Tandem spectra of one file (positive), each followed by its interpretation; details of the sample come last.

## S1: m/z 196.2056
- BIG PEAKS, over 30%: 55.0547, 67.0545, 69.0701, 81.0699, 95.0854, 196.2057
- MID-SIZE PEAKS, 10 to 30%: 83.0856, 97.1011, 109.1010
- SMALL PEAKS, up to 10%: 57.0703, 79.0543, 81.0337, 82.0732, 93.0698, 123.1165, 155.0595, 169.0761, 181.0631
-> The ion is C13H26N+. It comes off at 250 s.
Annotated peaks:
- m/z 196.2057 C13H26N+ precursor
- m/z 123.1165 C9H15+ (C4H11N lost)
- m/z 109.1010 C8H13+ (C5H13N lost)
- m/z 97.1011 C7H13+ (C6H13N lost)
- m/z 95.0854 C7H11+
- m/z 93.0698 C7H9+
- m/z 83.0856 C6H11+
- m/z 81.0699 C6H9+
- m/z 79.0543 C6H7+
- m/z 69.0701 C5H9+
- m/z 67.0545 C5H7+
- m/z 55.0547 C4H7+

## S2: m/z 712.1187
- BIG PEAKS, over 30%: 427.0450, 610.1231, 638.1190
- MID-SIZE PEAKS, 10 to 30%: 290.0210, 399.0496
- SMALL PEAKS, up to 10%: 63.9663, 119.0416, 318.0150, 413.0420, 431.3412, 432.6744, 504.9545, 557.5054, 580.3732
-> Not annotated. It comes off at 249 s.

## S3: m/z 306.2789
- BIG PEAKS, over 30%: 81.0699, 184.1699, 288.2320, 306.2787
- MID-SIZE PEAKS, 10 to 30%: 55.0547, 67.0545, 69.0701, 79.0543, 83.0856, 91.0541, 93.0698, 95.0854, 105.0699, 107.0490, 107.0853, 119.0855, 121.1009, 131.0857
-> The ion is C20H36NO+. It comes off at 252 s.
Annotated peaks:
- m/z 306.2787 C20H36NO+ precursor
- m/z 184.1699 C11H22NO+
- m/z 131.0857 C10H11+
- m/z 119.0855 C9H11+
- m/z 107.0853 C8H11+
- m/z 107.0490 C7H7O+
- m/z 105.0699 C8H9+
- m/z 95.0854 C7H11+
- m/z 93.0698 C7H9+
- m/z 91.0541 C7H7+
- m/z 83.0856 C6H11+
- m/z 81.0699 C6H9+
- m/z 79.0543 C6H7+
- m/z 69.0701 C5H9+
- m/z 67.0545 C5H7+
- m/z 55.0547 C4H7+

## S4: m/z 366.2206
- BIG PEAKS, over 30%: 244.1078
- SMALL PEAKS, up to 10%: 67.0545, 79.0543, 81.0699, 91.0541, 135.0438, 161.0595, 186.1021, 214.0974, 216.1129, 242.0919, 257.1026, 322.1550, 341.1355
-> No confident match or formula. It comes off at 261 s.

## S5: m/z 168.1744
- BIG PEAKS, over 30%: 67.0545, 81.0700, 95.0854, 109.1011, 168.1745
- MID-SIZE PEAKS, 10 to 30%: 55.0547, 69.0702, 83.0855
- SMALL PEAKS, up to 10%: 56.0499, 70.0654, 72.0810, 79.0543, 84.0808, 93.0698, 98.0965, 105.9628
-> The ion is C11H22N+. It comes off at 251 s.
Annotated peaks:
- m/z 168.1745 C11H22N+ precursor
- m/z 109.1011 C8H13+ (C3H9N lost)
- m/z 95.0854 C7H11+ (C4H11N lost)
- m/z 84.0808 C5H10N+ (C6H12 lost)
- m/z 83.0855 C6H11+ (C5H11N lost)
- m/z 81.0700 C6H9+ (C5H13N lost)
- m/z 79.0543 C6H7+ (C5H15N lost)
- m/z 69.0702 C5H9+ (C6H13N lost)
- m/z 67.0545 C5H7+
- m/z 56.0499 C3H6N+
- m/z 55.0547 C4H7+

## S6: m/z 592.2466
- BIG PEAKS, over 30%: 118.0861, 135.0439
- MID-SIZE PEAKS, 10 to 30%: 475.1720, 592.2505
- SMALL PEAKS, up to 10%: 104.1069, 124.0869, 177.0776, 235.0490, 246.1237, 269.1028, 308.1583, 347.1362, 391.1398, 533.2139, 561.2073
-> Unknown. It comes off at 253 s.

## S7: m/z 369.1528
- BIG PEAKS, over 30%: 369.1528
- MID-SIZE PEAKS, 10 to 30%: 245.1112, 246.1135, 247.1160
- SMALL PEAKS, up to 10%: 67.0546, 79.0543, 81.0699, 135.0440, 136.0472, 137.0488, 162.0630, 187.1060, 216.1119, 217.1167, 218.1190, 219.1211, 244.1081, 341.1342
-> Not annotated. It comes off at 247 s.

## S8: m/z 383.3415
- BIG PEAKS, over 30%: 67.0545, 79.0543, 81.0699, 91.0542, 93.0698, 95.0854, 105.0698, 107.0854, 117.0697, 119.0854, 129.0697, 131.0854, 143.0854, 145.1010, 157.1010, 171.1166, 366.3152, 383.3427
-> Tentative composition C26H43N2+. It comes off at 248 s.
Annotated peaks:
- m/z 383.3427 C26H43N2+ precursor
- m/z 366.3152 C26H40N+ (NH3 lost)
- m/z 171.1166 C13H15+
- m/z 157.1010 C12H13+
- m/z 145.1010 C11H13+
- m/z 143.0854 C11H11+
- m/z 131.0854 C10H11+
- m/z 129.0697 C10H9+
- m/z 119.0854 C9H11+
- m/z 117.0697 C9H9+
- m/z 107.0854 C8H11+
- m/z 105.0698 C8H9+
- m/z 95.0854 C7H11+
- m/z 93.0698 C7H9+
- m/z 91.0542 C7H7+
- m/z 81.0699 C6H9+
- m/z 79.0543 C6H7+
- m/z 67.0545 C5H7+

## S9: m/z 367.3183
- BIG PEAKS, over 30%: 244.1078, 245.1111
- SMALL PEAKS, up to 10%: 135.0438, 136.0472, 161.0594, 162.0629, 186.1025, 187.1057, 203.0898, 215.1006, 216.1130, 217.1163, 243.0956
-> Not annotated. It comes off at 245 s.

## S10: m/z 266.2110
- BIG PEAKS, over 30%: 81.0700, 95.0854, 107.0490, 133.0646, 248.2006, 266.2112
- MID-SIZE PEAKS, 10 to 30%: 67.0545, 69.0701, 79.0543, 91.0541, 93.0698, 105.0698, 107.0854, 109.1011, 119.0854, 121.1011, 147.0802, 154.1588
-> The ion is C16H28NO2+. It comes off at 254 s.
Annotated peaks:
- m/z 266.2112 C16H28NO2+ precursor
- m/z 248.2006 C16H26NO+ (H2O lost)
- m/z 154.1588 C10H20N+
- m/z 133.0646 C9H9O+
- m/z 119.0854 C9H11+
- m/z 109.1011 C8H13+
- m/z 107.0854 C8H11+
- m/z 107.0490 C7H7O+
- m/z 105.0698 C8H9+
- m/z 95.0854 C7H11+
- m/z 93.0698 C7H9+
- m/z 91.0541 C7H7+
- m/z 81.0700 C6H9+
- m/z 79.0543 C6H7+
- m/z 69.0701 C5H9+
- m/z 67.0545 C5H7+

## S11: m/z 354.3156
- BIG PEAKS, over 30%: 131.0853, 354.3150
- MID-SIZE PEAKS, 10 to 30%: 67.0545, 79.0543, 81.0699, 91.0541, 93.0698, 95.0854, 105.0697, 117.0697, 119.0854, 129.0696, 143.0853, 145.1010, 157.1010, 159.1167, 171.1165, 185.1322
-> Formula only (level 4): ion C25H40N+; adduct uncertain. It comes off at 246 s.
Annotated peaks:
- m/z 354.3150 C25H40N+ precursor
- m/z 185.1322 C14H17+
- m/z 171.1165 C13H15+
- m/z 159.1167 C12H15+
- m/z 157.1010 C12H13+
- m/z 145.1010 C11H13+
- m/z 143.0853 C11H11+
- m/z 131.0853 C10H11+
- m/z 129.0696 C10H9+
- m/z 119.0854 C9H11+
- m/z 117.0697 C9H9+
- m/z 105.0697 C8H9+
- m/z 95.0854 C7H11+
- m/z 93.0698 C7H9+
- m/z 91.0541 C7H7+
- m/z 81.0699 C6H9+
- m/z 79.0543 C6H7+
- m/z 67.0545 C5H7+

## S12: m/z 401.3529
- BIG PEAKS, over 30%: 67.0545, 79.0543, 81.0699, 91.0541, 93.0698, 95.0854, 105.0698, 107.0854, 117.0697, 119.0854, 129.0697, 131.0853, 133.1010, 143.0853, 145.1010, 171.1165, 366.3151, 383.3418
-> C26H45N2O+; most likely C26H44N2O as [M+H]+. No structure assigned. It comes off at 245 s.
Annotated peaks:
- m/z 383.3418 C26H43N2+ (H2O lost)
- m/z 366.3151 C26H40N+ (H2O + NH3 lost)
- m/z 171.1165 C13H15+
- m/z 145.1010 C11H13+
- m/z 143.0853 C11H11+
- m/z 133.1010 C10H13+
- m/z 131.0853 C10H11+
- m/z 129.0697 C10H9+
- m/z 119.0854 C9H11+
- m/z 117.0697 C9H9+
- m/z 107.0854 C8H11+
- m/z 105.0698 C8H9+
- m/z 95.0854 C7H11+
- m/z 93.0698 C7H9+
- m/z 91.0541 C7H7+
- m/z 81.0699 C6H9+
- m/z 79.0543 C6H7+
- m/z 67.0545 C5H7+

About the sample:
Source given for the study: environmental samples
Instrument: Q Exactive
Sample metadata: method: C18 reversed-phase, positive mode, Q Exactive DDA
Title: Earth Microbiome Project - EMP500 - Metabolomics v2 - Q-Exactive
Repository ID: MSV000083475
